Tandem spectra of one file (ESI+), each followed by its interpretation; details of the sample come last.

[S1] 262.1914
over 33%:
95.0604 [C5H7N2+] / 112.0870 [C5H10N3+] / 262.1915 [precursor]
8 to 33%:
69.0703 [C5H9+] / 81.0337 [C5H5O+] / 81.0700 [C6H9+] / 95.0502 / 151.1118 [C10H15O+] / 244.1812 [C15H22N3+]
up to 8%:
83.0494 [C5H7O+]
Which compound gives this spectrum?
Likely formula C15H23N3O ([M+H]+, ion C15H24N3O+). Class: Fatty Acyls. Retention 241 s.

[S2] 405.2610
over 33%:
387.2509 [C22H36NaO4+] / 405.2600 [precursor]
8 to 33%:
388.2544
up to 8%:
74.0140 / 85.9401 / 89.0462 / 89.9156 / 172.8946
What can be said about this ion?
Likely formula C22H38O5 ([M+Na]+, ion C22H38NaO5+). Retention 385 s.
Ranked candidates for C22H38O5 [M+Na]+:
- misoprostol, CCCCC(C)(O)CC=CC1C(O)CC(=O)C1CCCCCCC(=O)OC: 39%
- 15(R)-15-methyl Prostaglandin F2-alpha methyl ester, CCCCCC(C)(O)C=CC1C(O)CC(O)C1CC=CCCCC(=O)OC: 4%
- not listed: 57%

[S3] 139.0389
over 33%:
95.0492 [C6H7O+] / 121.0284 [C7H5O2+]
8 to 33%:
74.0967 / 139.0390 [precursor]
up to 8%:
56.9653 / 96.0525
Identity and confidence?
Likely formula C7H6O3 ([M+H]+, ion C7H7O3+). Class: Benzene and substituted derivatives. Retention 267 s.
Ranked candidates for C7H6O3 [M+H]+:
- 4-Hydroxybenzoic acid, O=C(O)c1ccc(O)cc1: 15%
- 3-oxocyclohexa-1,4-diene-1-carboxylic acid, O=C1C=CCC(C(=O)O)=C1: 15%
- not listed: 70%

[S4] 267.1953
over 33%:
97.1013 [C7H13+] / 101.0234 [C4H5O3+] / 179.1065 [C11H15O2+] / 267.1955 [precursor]
8 to 33%:
57.0704 [C4H9+] / 111.1167 [C8H15+] / 119.0855 [C9H11+] / 133.1011 [C10H13+] / 193.1224 [C12H17O2+] / 197.1167 [C11H17O3+]
Identity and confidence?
Composition C16H27O3+; not identified further. Retention 333 s.

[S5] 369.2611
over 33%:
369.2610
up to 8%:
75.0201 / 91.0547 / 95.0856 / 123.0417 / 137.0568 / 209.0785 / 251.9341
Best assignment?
No annotation. Retention 266 s.

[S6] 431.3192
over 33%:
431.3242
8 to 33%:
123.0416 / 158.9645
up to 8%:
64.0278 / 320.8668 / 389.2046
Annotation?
No annotation. Retention 350 s.

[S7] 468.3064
over 33%:
110.0713 [C5H8N3+] / 156.0768 [C6H10N3O2+] / 468.3081 [precursor]
up to 8%:
87.9846 / 93.0694 [C7H9+] / 95.0605 [C5H7N2+] / 129.1190 / 196.2368 / 422.3035
Identity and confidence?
Likely formula C24H41N3O6 ([M+H]+, ion C24H42N3O6+). Class: Carboxylic acids and derivatives. Retention 218 s.

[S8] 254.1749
over 33%:
154.1227 [C9H16NO+] / 236.1653 [C14H22NO2+] / 254.1755 [precursor]
8 to 33%:
55.0548 [C4H7+] / 100.0756 [C5H10NO+] / 101.0597 [C5H9O2+] / 208.1697 [C13H22NO+] / 237.1671
up to 8%:
83.0493 [C5H7O+] / 192.1759
Annotation?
Likely formula C14H23NO3 ([M+H]+, ion C14H24NO3+). Retention 230 s.

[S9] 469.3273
over 33%:
76.0395 [C2H6NO2+] / 130.0500 [C5H8NO3+] / 142.0499 [C6H8NO3+] / 187.0712 [C7H11N2O4+] / 205.0817 [C7H13N2O5+]
8 to 33%:
84.0445 [C4H6NO+] / 95.0854 [C7H11+] / 123.0424 / 141.0657 [C6H9N2O2+] / 188.0555 [C7H10NO5+]
Which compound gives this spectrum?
Likely formula C25H44N2O6 ([M+H]+, ion C25H45N2O6+). Class: Carboxylic acids and derivatives. Retention 347 s.

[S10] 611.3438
over 33%:
301.1548 [C17H21N2O3+] / 343.1650 [C19H23N2O4+] / 344.1732 [C19H24N2O4+•] / 468.2494 [C26H34N3O5+] / 593.3328 [C33H45N4O6+]
8 to 33%:
180.1016 [C10H14NO2+] / 194.0815 [C10H12NO3+] / 345.1760 / 469.2518 / 594.3340
Best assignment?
Likely formula C33H46N4O7 ([M+H]+, ion C33H47N4O7+). Class: Tetrapyrroles and derivatives. Retention 222 s.

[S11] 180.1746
over 33%:
180.1747 [precursor]
8 to 33%:
67.0545 [C5H7+] / 81.0702 [C6H9+] / 93.0701 [C7H9+] / 95.0855 [C7H11+] / 107.0858 [C8H11+] / 121.1009 [C9H13+] / 135.1166 [C10H15+] / 163.1113 / 175.0276
Which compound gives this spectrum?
Composition C12H22N+; not identified further. Possibly formed in the source. Retention 261 s.

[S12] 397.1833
over 33%:
397.1830 [precursor]
8 to 33%:
81.0702 [C6H9+] / 123.0417 [C5H8NaO2+] / 209.0786 [C9H14NaO4+] / 237.1091 [C11H18NaO4+] / 267.1197 [C12H20NaO5+] / 335.2575 / 356.4421 / 379.1652 / 379.2460
Best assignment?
Composition C18H30NaO8+; not identified further. Retention 233 s.
Ranked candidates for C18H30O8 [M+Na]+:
- tetraethyl hexane-1,1,6,6-tetracarboxylate, CCOC(=O)C(CCCCC(C(=O)OCC)C(=O)OCC)C(=O)OCC: 20%
- not listed: 80%

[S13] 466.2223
over 33%:
133.0648 [C9H9O+]
8 to 33%:
145.0645 [C10H9O+] / 337.1431 [C21H21O4+] / 413.1750 [C27H25O4+]
up to 8%:
107.0490 [C7H7O+] / 187.0755 [C12H11O2+] / 239.1075 [C16H15O2+] / 275.1068 [C19H15O2+] / 281.1176 [C18H17O3+] / 431.1890
Identity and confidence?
Likely formula C27H28O6 ([M+NH4]+, ion C27H32NO6+). Retention 249 s.

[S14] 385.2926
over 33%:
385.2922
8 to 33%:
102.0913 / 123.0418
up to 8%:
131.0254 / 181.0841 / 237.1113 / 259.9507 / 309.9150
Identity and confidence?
No annotation. Retention 227 s.

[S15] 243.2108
over 33%:
243.2111 [precursor]
8 to 33%:
81.0701 [C6H9+] / 95.0855 [C7H11+] / 107.0855 [C8H11+] / 121.1016 [C9H13+] / 133.1014 [C10H13+] / 135.1166 [C10H15+] / 147.1166 [C11H15+] / 173.1324 [C13H17+] / 187.1481 [C14H19+]
What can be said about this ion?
Composition C18H27+; not identified further. Retention 404 s.

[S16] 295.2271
over 33%:
81.0700 [C6H9+] / 277.2165 [C18H29O2+]
8 to 33%:
69.0702 [C5H9+] / 93.0700 [C7H9+] / 95.0858 [C7H11+] / 107.0858 [C8H11+] / 121.1007 [C9H13+] / 135.1168 [C10H15+] / 237.1102 / 267.1018
Identity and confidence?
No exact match. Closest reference: FA 18:2;O3 ([M+H-2H2O]+ 293.2111), shifted by +2.0157 (+H2). Ion formula C18H31O3+. The formula is firmer than the structure. Retention 227 s.

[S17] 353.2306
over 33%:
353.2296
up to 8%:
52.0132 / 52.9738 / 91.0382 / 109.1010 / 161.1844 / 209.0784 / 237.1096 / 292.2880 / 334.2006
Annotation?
No annotation. Retention 263 s.

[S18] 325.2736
over 33%:
69.0702 [C5H9+] / 81.0700 [C6H9+] / 83.0857 [C6H11+] / 95.0855 [C7H11+] / 97.1011 [C7H13+] / 109.1010 [C8H13+] / 123.1168 [C9H15+] / 149.1326 [C11H17+] / 307.2629 [C20H35O2+] / 325.2741 [precursor]
Which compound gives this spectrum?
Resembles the [M+H]+ spectrum of FA 16:1 (m/z 255.2319); the precursor differs by +C4H6O. Formula C20H36O3, [M+H]+. Treat the relationship as a lead only. Retention 336 s.

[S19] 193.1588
over 33%:
95.0856 [C7H11+] / 133.1012 [C10H13+] / 135.0441 / 175.1483 [C13H19+] / 193.1588 [precursor]
8 to 33%:
81.0702 [C6H9+] / 105.0699 [C8H9+] / 109.1011 [C8H13+] / 119.0857 [C9H11+] / 161.0596
Identity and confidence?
Composition C13H21O+; not identified further. Retention 282 s.

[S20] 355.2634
over 33%:
355.2651 [precursor]
8 to 33%:
81.0700 [C6H9+] / 93.0699 [C7H9+] / 95.0856 [C7H11+] / 107.0854 [C8H11+] / 133.1012 [C10H13+] / 145.1012 [C11H13+] / 159.1167 [C12H15+] / 199.1481 [C15H19+] / 213.1635 [C16H21+]
What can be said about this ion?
Likely formula C24H38O4 ([M+H-2H2O]+, ion C24H35O2+). Class: Steroids and steroid derivatives. Retention 258 s.
Ranked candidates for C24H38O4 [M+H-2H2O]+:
- Apocholic acid, CC(CCC(=O)O)C1CCC2=C3CCC4CC(O)CCC4(C)C3CC(O)C21C: 30%
- CC(CCC(=O)O)C1CCC2C3C(O)CC4CCC=CC4(C)C3CC(O)C12C: 10%
- 3a,7k-chenodeoxy-cholic-acid, CC(CCC(=O)O)C1CCC2C3C(=O)CC4CC(O)CCC4(C)C3CCC12C: 4%
- not listed: 56%

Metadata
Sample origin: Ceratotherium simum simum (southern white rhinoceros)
Mass spectrometer: Q Exactive
Study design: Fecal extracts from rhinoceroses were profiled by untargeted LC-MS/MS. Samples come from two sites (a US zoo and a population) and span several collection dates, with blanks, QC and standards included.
Run details: material: feces; latitude and longitude as deposited: 32.88 N, 117.23 W; health: healthy; sex: female; method: C18 reverse phase, positive ESI, Q Exactive; setting: zoo; extract: methanol-water (1:1)
Study: SD Zoo - Rhino fecal samples 2019
